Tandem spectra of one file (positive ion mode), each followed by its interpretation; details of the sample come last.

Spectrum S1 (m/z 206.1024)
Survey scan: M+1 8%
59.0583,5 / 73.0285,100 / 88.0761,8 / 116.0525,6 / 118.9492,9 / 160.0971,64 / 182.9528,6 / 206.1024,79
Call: Ion C8H16NO5+, likely [M+H]+ of C8H15NO5; structure open. Likely class: Carboxylic acids and derivatives. Estimated probability 0.87. Observed at 20.5 min. Energy setting: 30.
Peak formulas, by exact mass: 73.0285: C3H5O2+ | 88.0761: C4H10NO+ | 160.0971: C7H14NO3+ | 206.1024: precursor
Candidates for C8H15NO5 [M+H]+, with the chance of each: O=COCCN(CCO)CCOC=O (in silico), p=0.12 | not listed, p=0.88

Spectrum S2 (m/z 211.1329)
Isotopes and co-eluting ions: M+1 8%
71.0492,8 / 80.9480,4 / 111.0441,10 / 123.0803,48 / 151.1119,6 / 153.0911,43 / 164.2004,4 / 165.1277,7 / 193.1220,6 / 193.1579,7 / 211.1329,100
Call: The ion is C12H19O3+. Estimated probability 1.00. Observed at 20.5 min. Energy setting: 30.
Peak formulas, by exact mass: 71.0492: C4H7O+ | 111.0441: C6H7O2+ | 123.0803: C8H11O+ | 151.1119: C10H15O+ | 153.0911: C9H13O2+ | 165.1277: C11H17O+ | 193.1220: C12H17O2+ | 211.1329: precursor

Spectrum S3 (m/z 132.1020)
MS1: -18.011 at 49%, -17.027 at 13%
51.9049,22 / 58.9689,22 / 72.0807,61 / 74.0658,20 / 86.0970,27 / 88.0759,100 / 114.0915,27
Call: The ion is C6H14NO2+. Estimated probability 1.00. Observed at 20.4 min. Energy setting: 30.
Peak formulas, by exact mass: 72.0807: C4H10N+ | 86.0970: C5H12N+ | 88.0759: C4H10NO+ | 114.0915: C6H12NO+

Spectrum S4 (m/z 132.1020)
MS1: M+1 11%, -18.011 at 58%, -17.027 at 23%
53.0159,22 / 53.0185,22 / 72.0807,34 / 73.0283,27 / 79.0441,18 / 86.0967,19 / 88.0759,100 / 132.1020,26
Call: The ion is C6H14NO2+. Estimated probability 0.99. Observed at 20.5 min. Energy setting: 30.
Peak formulas, by exact mass: 72.0807: C4H10N+ | 73.0283: C3H5O2+ | 86.0967: C5H12N+ | 88.0759: C4H10NO+ | 132.1020: precursor

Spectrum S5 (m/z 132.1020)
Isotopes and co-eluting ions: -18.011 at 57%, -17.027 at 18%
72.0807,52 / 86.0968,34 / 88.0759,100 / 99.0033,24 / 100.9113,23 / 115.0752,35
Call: The ion is C6H14NO2+. Estimated probability 0.99. Observed at 20.7 min. Energy setting: 30.
Peak formulas, by exact mass: 72.0807: C4H10N+ | 86.0968: C5H12N+ | 88.0759: C4H10NO+ | 115.0752: C6H11O2+

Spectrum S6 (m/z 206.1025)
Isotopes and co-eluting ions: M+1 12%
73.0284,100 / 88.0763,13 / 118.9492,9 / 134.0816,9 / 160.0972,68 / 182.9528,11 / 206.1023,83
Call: Ion C8H16NO5+, likely [M+H]+ of C8H15NO5; structure open. Likely class: Carboxylic acids and derivatives. Estimated probability 0.88. Observed at 20.7 min. Energy setting: 30.
Peak formulas, by exact mass: 73.0284: C3H5O2+ | 88.0763: C4H10NO+ | 134.0816: C5H12NO3+ | 160.0972: C7H14NO3+ | 206.1023: precursor
Candidates for C8H15NO5 [M+H]+, with the chance of each: O=COCCN(CCO)CCOC=O (in silico), p=0.12 | not listed, p=0.88

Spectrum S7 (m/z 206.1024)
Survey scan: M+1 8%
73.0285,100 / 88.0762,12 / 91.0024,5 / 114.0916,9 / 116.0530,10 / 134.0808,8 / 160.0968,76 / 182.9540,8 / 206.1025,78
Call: Ion C8H16NO5+, likely [M+H]+ of C8H15NO5; structure open. Likely class: Carboxylic acids and derivatives. Estimated probability 0.89. Observed at 20.5 min. Energy setting: 30.
Peak formulas, by exact mass: 73.0285: C3H5O2+ | 88.0762: C4H10NO+ | 91.0024: C2H3O4+ | 114.0916: C6H12NO+ | 134.0808: C5H12NO3+ | 160.0968: C7H14NO3+ | 206.1025: precursor
Candidates for C8H15NO5 [M+H]+, with the chance of each: O=COCCN(CCO)CCOC=O (in silico), p=0.12 | not listed, p=0.88

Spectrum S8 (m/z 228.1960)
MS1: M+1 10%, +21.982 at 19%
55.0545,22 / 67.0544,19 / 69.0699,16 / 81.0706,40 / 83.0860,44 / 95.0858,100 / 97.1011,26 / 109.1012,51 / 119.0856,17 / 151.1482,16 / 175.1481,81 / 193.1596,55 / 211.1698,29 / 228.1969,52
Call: The ion is C13H26NO2+. Likely class: Fatty Acyls. Estimated probability 1.00. Observed at 20.7 min. Energy setting: 30.
Peak formulas, by exact mass: 55.0545: C4H7+ | 67.0544: C5H7+ | 69.0699: C5H9+ | 81.0706: C6H9+ | 83.0860: C6H11+ | 95.0858: C7H11+ | 97.1011: C7H13+ | 109.1012: C8H13+ | 119.0856: C9H11+ | 151.1482: C11H19+ | 175.1481: C13H19+ | 193.1596: C13H21O+ | 211.1698: C13H23O2+ | 228.1969: precursor

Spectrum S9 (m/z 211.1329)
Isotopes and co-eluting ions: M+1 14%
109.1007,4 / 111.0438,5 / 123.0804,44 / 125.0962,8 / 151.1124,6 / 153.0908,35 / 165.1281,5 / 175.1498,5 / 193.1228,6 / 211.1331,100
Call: The ion is C12H19O3+. Estimated probability 1.00. Observed at 20.6 min. Energy setting: 30.
Peak formulas, by exact mass: 109.1007: C8H13+ | 111.0438: C6H7O2+ | 123.0804: C8H11O+ | 125.0962: C8H13O+ | 151.1124: C10H15O+ | 153.0908: C9H13O2+ | 165.1281: C11H17O+ | 193.1228: C12H17O2+ | 211.1331: precursor

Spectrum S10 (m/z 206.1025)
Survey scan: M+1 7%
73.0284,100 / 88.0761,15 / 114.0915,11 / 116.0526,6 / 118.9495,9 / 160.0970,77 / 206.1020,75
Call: Ion C8H16NO5+, likely [M+H]+ of C8H15NO5; structure open. Likely class: Carboxylic acids and derivatives. Estimated probability 0.89. Observed at 20.6 min. Energy setting: 30.
Peak formulas, by exact mass: 73.0284: C3H5O2+ | 88.0761: C4H10NO+ | 114.0915: C6H12NO+ | 160.0970: C7H14NO3+ | 206.1020: precursor
Candidates for C8H15NO5 [M+H]+, with the chance of each: O=COCCN(CCO)CCOC=O (in silico), p=0.12 | not listed, p=0.88

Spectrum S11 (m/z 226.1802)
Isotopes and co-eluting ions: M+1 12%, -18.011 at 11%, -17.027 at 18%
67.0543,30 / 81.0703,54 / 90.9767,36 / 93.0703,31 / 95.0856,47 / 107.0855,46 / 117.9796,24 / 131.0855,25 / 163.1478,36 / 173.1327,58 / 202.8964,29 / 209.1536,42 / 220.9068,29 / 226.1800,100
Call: The ion is C13H24NO2+. Estimated probability 0.98. Observed at 20.4 min. Energy setting: 30.
Peak formulas, by exact mass: 67.0543: C5H7+ | 81.0703: C6H9+ | 93.0703: C7H9+ | 95.0856: C7H11+ | 107.0855: C8H11+ | 131.0855: C10H11+ | 163.1478: C12H19+ | 173.1327: C13H17+ | 209.1536: C13H21O2+ | 226.1800: precursor

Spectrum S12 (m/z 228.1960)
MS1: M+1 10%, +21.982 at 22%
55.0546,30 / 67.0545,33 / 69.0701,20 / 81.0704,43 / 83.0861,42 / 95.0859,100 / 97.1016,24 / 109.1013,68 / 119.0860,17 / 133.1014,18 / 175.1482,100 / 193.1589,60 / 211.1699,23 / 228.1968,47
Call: The ion is C13H26NO2+. Likely class: Fatty Acyls. Estimated probability 1.00. Observed at 20.6 min. Energy setting: 30.
Peak formulas, by exact mass: 55.0546: C4H7+ | 67.0545: C5H7+ | 69.0701: C5H9+ | 81.0704: C6H9+ | 83.0861: C6H11+ | 95.0859: C7H11+ | 97.1016: C7H13+ | 109.1013: C8H13+ | 119.0860: C9H11+ | 133.1014: C10H13+ | 175.1482: C13H19+ | 193.1589: C13H21O+ | 211.1699: C13H23O2+ | 228.1968: precursor

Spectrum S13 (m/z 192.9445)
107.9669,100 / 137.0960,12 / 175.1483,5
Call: No annotation. Observed at 20.6 min. Energy setting: 30.

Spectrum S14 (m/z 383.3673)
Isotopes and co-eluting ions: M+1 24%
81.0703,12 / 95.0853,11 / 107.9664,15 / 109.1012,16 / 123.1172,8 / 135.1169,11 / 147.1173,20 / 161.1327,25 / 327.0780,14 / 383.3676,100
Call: Ion formula probably C28H47+. Estimated probability 0.64. Observed at 20.4 min. Energy setting: 30.
Peak formulas, by exact mass: 81.0703: C6H9+ | 95.0853: C7H11+ | 109.1012: C8H13+ | 123.1172: C9H15+ | 135.1169: C10H15+ | 147.1173: C11H15+ | 161.1327: C12H17+ | 383.3676: precursor

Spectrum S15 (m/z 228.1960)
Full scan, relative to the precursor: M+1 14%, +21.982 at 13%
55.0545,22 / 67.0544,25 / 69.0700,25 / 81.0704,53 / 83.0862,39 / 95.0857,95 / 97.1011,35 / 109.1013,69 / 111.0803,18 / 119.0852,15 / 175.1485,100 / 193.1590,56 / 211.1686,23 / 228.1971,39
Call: The ion is C13H26NO2+. Likely class: Fatty Acyls. Estimated probability 1.00. Observed at 20.3 min. Energy setting: 30.
Peak formulas, by exact mass: 55.0545: C4H7+ | 67.0544: C5H7+ | 69.0700: C5H9+ | 81.0704: C6H9+ | 83.0862: C6H11+ | 95.0857: C7H11+ | 97.1011: C7H13+ | 109.1013: C8H13+ | 111.0803: C7H11O+ | 119.0852: C9H11+ | 175.1485: C13H19+ | 193.1590: C13H21O+ | 211.1686: C13H23O2+ | 228.1971: precursor

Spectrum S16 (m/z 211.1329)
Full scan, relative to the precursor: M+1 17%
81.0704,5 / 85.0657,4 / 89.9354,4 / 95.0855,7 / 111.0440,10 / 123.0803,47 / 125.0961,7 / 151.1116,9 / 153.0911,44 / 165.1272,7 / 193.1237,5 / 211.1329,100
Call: The ion is C12H19O3+. Estimated probability 1.00. Observed at 20.4 min. Energy setting: 30.
Peak formulas, by exact mass: 81.0704: C6H9+ | 85.0657: C5H9O+ | 95.0855: C7H11+ | 111.0440: C6H7O2+ | 123.0803: C8H11O+ | 125.0961: C8H13O+ | 151.1116: C10H15O+ | 153.0911: C9H13O2+ | 165.1272: C11H17O+ | 211.1329: precursor

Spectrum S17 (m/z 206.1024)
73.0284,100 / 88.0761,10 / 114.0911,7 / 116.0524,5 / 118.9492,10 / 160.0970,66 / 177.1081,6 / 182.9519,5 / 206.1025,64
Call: Ion C8H16NO5+, likely [M+H]+ of C8H15NO5; structure open. Likely class: Carboxylic acids and derivatives. Estimated probability 0.88. Observed at 20.4 min. Energy setting: 30.
Peak formulas, by exact mass: 73.0284: C3H5O2+ | 88.0761: C4H10NO+ | 114.0911: C6H12NO+ | 160.0970: C7H14NO3+ | 206.1025: precursor
Candidates for C8H15NO5 [M+H]+, with the chance of each: O=COCCN(CCO)CCOC=O (in silico), p=0.12 | not listed, p=0.88

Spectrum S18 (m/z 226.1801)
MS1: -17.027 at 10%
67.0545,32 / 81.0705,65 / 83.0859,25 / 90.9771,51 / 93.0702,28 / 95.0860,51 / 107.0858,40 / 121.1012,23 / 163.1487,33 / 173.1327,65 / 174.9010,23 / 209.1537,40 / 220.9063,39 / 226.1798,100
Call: The ion is C13H24NO2+. Estimated probability 0.98. Observed at 20.5 min. Energy setting: 30.
Peak formulas, by exact mass: 67.0545: C5H7+ | 81.0705: C6H9+ | 83.0859: C6H11+ | 93.0702: C7H9+ | 95.0860: C7H11+ | 107.0858: C8H11+ | 121.1012: C9H13+ | 163.1487: C12H19+ | 173.1327: C13H17+ | 209.1537: C13H21O2+ | 226.1798: precursor

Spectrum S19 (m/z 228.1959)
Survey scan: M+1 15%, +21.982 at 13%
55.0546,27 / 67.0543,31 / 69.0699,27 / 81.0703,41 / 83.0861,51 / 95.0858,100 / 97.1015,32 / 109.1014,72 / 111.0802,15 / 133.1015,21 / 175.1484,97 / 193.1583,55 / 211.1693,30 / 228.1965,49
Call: The ion is C13H26NO2+. Likely class: Fatty Acyls. Estimated probability 1.00. Observed at 20.6 min. Energy setting: 30.
Peak formulas, by exact mass: 55.0546: C4H7+ | 67.0543: C5H7+ | 69.0699: C5H9+ | 81.0703: C6H9+ | 83.0861: C6H11+ | 95.0858: C7H11+ | 97.1015: C7H13+ | 109.1014: C8H13+ | 111.0802: C7H11O+ | 133.1015: C10H13+ | 175.1484: C13H19+ | 193.1583: C13H21O+ | 211.1693: C13H23O2+ | 228.1965: precursor

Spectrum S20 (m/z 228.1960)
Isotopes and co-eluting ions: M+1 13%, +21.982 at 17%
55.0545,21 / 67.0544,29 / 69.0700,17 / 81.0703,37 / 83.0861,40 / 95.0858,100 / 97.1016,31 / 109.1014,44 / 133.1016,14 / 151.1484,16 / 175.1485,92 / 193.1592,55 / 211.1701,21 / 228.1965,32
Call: The ion is C13H26NO2+. Likely class: Fatty Acyls. Estimated probability 1.00. Observed at 20.5 min. Energy setting: 30.
Peak formulas, by exact mass: 55.0545: C4H7+ | 67.0544: C5H7+ | 69.0700: C5H9+ | 81.0703: C6H9+ | 83.0861: C6H11+ | 95.0858: C7H11+ | 97.1016: C7H13+ | 109.1014: C8H13+ | 133.1016: C10H13+ | 151.1484: C11H19+ | 175.1485: C13H19+ | 193.1592: C13H21O+ | 211.1701: C13H23O2+ | 228.1965: precursor

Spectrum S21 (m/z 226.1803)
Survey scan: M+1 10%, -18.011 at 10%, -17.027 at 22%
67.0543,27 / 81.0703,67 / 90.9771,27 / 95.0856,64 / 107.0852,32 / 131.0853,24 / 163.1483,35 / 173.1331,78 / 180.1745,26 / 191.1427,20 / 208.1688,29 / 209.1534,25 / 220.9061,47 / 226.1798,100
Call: The ion is C13H24NO2+. Estimated probability 0.98. Observed at 20.4 min. Energy setting: 30.
Peak formulas, by exact mass: 67.0543: C5H7+ | 81.0703: C6H9+ | 95.0856: C7H11+ | 107.0852: C8H11+ | 131.0853: C10H11+ | 163.1483: C12H19+ | 173.1331: C13H17+ | 180.1745: C12H22N+ | 191.1427: C13H19O+ | 208.1688: C13H22NO+ | 209.1534: C13H21O2+ | 226.1798: precursor

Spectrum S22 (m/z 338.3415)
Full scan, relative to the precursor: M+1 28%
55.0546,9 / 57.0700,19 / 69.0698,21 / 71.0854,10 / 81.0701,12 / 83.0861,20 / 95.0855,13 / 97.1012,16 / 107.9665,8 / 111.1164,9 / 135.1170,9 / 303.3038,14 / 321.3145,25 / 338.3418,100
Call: [M+H]+ of C22H43NO. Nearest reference: FA 22:1 amide; the fit is partial. Double-bond position and branching are not determined. (fatty acid amide). Observed at 20.4 min. Energy setting: 30.
Peak formulas, by exact mass: 55.0546: C4H7+ | 57.0700: C4H9+ | 69.0698: C5H9+ | 71.0854: C5H11+ | 81.0701: C6H9+ | 83.0861: C6H11+ | 95.0855: C7H11+ | 97.1012: C7H13+ | 111.1164: C8H15+ | 135.1170: C10H15+ | 321.3145: C22H41O+ | 338.3418: precursor

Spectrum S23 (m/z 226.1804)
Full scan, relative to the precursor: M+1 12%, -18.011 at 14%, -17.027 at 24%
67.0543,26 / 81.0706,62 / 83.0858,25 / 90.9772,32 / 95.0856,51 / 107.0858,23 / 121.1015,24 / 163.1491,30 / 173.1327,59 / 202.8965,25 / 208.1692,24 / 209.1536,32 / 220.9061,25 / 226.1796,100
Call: The ion is C13H24NO2+. Estimated probability 0.98. Observed at 20.7 min. Energy setting: 30.
Peak formulas, by exact mass: 67.0543: C5H7+ | 81.0706: C6H9+ | 83.0858: C6H11+ | 95.0856: C7H11+ | 107.0858: C8H11+ | 121.1015: C9H13+ | 163.1491: C12H19+ | 173.1327: C13H17+ | 208.1692: C13H22NO+ | 209.1536: C13H21O2+ | 226.1796: precursor

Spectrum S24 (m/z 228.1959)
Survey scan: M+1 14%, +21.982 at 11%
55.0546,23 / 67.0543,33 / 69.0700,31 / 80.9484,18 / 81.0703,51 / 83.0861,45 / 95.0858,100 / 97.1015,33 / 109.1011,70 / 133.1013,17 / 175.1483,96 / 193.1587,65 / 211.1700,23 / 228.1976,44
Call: The ion is C13H26NO2+. Likely class: Fatty Acyls. Estimated probability 1.00. Observed at 20.4 min. Energy setting: 30.
Peak formulas, by exact mass: 55.0546: C4H7+ | 67.0543: C5H7+ | 69.0700: C5H9+ | 81.0703: C6H9+ | 83.0861: C6H11+ | 95.0858: C7H11+ | 97.1015: C7H13+ | 109.1011: C8H13+ | 133.1013: C10H13+ | 175.1483: C13H19+ | 193.1587: C13H21O+ | 211.1700: C13H23O2+ | 228.1976: precursor

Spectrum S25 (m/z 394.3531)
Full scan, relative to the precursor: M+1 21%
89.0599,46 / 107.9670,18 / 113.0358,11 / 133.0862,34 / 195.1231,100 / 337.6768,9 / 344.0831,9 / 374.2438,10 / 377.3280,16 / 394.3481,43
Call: Ion C21H48NO5+, likely [M+NH4]+ of C21H44O5; structure open. Likely class: Organooxygen compounds. Estimated probability 0.93. Observed at 20.4 min. Energy setting: 30.
Peak formulas, by exact mass: 195.1231: C8H19O5+
Candidates for C21H44O5 [M+NH4]+, with the chance of each: 2-[2-[2-(2-tridecoxyethoxy)ethoxy]ethoxy]ethanol, CCCCCCCCCCCCCOCCOCCOCCOCCO, p=0.13 | 2-[2-[2-(2-tridecan-7-yloxyethoxy)ethoxy]ethoxy]ethanol, CCCCCCC(CCCCCC)OCCOCCOCCOCCO, p=0.06 | CCCCCCCCCCCC(C)OCCOCCOCCOCCO (in silico), p=0.04 | not listed, p=0.77

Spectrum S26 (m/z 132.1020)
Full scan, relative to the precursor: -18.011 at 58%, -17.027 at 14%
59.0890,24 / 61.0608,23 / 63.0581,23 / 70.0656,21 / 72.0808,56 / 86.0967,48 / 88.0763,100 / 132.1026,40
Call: The ion is C6H14NO2+. Estimated probability 1.00. Observed at 20.5 min. Energy setting: 30.
Peak formulas, by exact mass: 70.0656: C4H8N+ | 72.0808: C4H10N+ | 86.0967: C5H12N+ | 88.0763: C4H10NO+ | 132.1026: precursor
Candidates, with the chance of each: 4-(2-Hydroxyethyl)morpholine, OCCN1CCOCC1 as [M+H]+, p=0.13 | 2-hydroxy-4,4-dimethylmorpholin-4-ium, C[N+]1(C)CCOC(O)C1 as [M]+, p=0.11 | not listed, p=0.76

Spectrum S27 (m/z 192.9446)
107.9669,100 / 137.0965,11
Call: Not annotated. Observed at 20.5 min. Energy setting: 30.

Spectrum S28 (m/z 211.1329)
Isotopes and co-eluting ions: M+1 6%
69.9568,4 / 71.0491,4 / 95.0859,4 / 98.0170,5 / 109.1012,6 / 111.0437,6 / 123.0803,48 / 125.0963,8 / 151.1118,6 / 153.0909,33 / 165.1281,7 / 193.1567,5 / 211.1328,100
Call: The ion is C12H19O3+. Estimated probability 1.00. Observed at 20.3 min. Energy setting: 30.
Peak formulas, by exact mass: 71.0491: C4H7O+ | 95.0859: C7H11+ | 109.1012: C8H13+ | 111.0437: C6H7O2+ | 123.0803: C8H11O+ | 125.0963: C8H13O+ | 151.1118: C10H15O+ | 153.0909: C9H13O2+ | 165.1281: C11H17O+ | 211.1328: precursor

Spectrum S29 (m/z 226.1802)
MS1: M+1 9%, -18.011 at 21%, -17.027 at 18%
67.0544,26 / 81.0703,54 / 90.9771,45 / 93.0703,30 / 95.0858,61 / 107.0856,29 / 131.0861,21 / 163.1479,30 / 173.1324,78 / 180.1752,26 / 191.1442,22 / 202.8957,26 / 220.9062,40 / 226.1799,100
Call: The ion is C13H24NO2+. Estimated probability 0.98. Observed at 20.6 min. Energy setting: 30.
Peak formulas, by exact mass: 67.0544: C5H7+ | 81.0703: C6H9+ | 93.0703: C7H9+ | 95.0858: C7H11+ | 107.0856: C8H11+ | 131.0861: C10H11+ | 163.1479: C12H19+ | 173.1324: C13H17+ | 180.1752: C12H22N+ | 191.1442: C13H19O+ | 226.1799: precursor

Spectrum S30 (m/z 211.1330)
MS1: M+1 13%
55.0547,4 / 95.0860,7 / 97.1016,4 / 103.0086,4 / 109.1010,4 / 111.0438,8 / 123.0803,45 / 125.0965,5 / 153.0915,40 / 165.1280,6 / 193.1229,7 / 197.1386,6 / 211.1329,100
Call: The ion is C12H19O3+. Estimated probability 1.00. Observed at 20.7 min. Energy setting: 30.
Peak formulas, by exact mass: 55.0547: C4H7+ | 95.0860: C7H11+ | 97.1016: C7H13+ | 109.1010: C8H13+ | 111.0438: C6H7O2+ | 123.0803: C8H11O+ | 125.0965: C8H13O+ | 153.0915: C9H13O2+ | 165.1280: C11H17O+ | 193.1229: C12H17O2+ | 211.1329: precursor

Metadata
Instrument: Thermo Q Exactive Orbitrap
Study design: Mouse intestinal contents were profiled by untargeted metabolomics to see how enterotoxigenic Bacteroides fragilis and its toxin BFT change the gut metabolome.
Run type: pooled QC
Sample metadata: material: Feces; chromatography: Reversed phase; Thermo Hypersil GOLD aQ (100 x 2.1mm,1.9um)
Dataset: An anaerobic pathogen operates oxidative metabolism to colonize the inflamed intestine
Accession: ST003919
